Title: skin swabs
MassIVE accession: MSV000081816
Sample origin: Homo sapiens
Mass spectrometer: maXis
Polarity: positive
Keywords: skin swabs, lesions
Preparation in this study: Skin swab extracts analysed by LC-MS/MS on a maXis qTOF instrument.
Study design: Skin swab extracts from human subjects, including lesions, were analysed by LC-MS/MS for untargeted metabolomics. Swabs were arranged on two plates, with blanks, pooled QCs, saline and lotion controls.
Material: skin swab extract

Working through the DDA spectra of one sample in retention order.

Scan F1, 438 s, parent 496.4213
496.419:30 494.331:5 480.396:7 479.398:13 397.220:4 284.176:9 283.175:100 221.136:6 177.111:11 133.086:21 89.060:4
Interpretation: Likely formula C26H54O7 ([M+NH4]+, ion C26H58NO7+). Confidence 0.92.
Peaks: 496.419: C26H58NO7+ precursor; 479.398: C26H55O7+ (NH3 lost); 283.175: C12H27O7+
Structure candidates for C26H54O7 [M+NH4]+, most likely first: 3,6,9,12,15,18-Hexaoxadotriacontan-1-ol, CCCCCCCCCCCCCCOCCOCCOCCOCCOCCOCCO 28%; CCCCCCCCCCCCC(C)OCCOCCOCCOCCOCCOCCO (in silico) 5%; something else 67%

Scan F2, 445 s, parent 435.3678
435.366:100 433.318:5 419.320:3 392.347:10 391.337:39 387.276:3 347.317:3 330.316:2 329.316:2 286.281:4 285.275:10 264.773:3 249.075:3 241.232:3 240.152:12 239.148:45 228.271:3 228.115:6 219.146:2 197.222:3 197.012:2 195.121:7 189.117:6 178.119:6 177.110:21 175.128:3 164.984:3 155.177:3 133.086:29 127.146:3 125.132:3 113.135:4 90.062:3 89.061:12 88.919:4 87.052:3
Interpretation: The ion is C24H51O6+. Likely class: Organooxygen compounds. Possibly formed in the source. Confidence 0.93.
Peaks: 435.366: C24H51O6+ precursor; 391.337: C22H47O5+ (C2H4O lost); 347.317: C20H43O4+ (C4H8O2 lost); 239.148: C10H23O6+; 195.121: C8H19O5+; 155.177: C11H23+; 125.132: C9H17+

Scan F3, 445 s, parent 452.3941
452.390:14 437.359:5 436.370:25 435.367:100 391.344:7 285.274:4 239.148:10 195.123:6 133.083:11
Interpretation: The ion is C24H54NO6+. Another ion of the same compound would help confirm this. Confidence 0.92.
Peaks: 452.390: C24H54NO6+ precursor; 435.367: C24H51O6+ (NH3 lost); 391.344: C22H47O5+ (C2H7NO lost); 239.148: C10H23O6+; 195.123: C8H19O5+

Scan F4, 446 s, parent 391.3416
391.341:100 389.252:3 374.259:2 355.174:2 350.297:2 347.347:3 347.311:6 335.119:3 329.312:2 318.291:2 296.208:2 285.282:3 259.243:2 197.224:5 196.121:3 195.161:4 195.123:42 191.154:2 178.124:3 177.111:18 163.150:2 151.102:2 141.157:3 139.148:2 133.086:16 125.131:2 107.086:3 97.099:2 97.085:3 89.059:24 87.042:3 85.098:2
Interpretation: The ion is C22H47O5+. Likely class: Organooxygen compounds. Possibly formed in the source. Confidence 0.94.
Peaks: 391.341: C22H47O5+ precursor; 347.311: C20H43O4+ (C2H4O lost); 259.243: C19H31+; 197.224: C14H29+; 195.123: C8H19O5+; 163.150: C12H19+; 139.148: C10H19+; 125.131: C9H17+; 107.086: C8H11+

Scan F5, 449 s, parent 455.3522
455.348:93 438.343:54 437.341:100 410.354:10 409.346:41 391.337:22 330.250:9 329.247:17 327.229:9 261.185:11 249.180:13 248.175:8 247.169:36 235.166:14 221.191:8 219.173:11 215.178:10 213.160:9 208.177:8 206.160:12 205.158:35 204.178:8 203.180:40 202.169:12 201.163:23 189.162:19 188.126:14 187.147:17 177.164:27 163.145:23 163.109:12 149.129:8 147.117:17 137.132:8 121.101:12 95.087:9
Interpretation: The ion is C30H47O3+. Likely class: Prenol lipids. Confidence 1.00.
Peaks: 455.348: C30H47O3+ precursor; 437.341: C30H45O2+ (H2O lost); 409.346: C29H45O+ (CH2O2 lost); 391.337: C29H43+ (CH2O2 + H2O lost); 329.247: C22H33O2+; 327.229: C22H31O2+; 261.185: C17H25O2+; 247.169: C16H23O2+; 221.191: C15H25O+; 219.173: C15H23O+; 215.178: C16H23+; 205.158: C14H21O+; 203.180: C15H23+; 201.163: C15H21+; 189.162: C14H21+; 187.147: C14H19+; 177.164: C13H21+; 147.117: C11H15+; 137.132: C10H17+; 121.101: C9H13+; 95.087: C7H11+
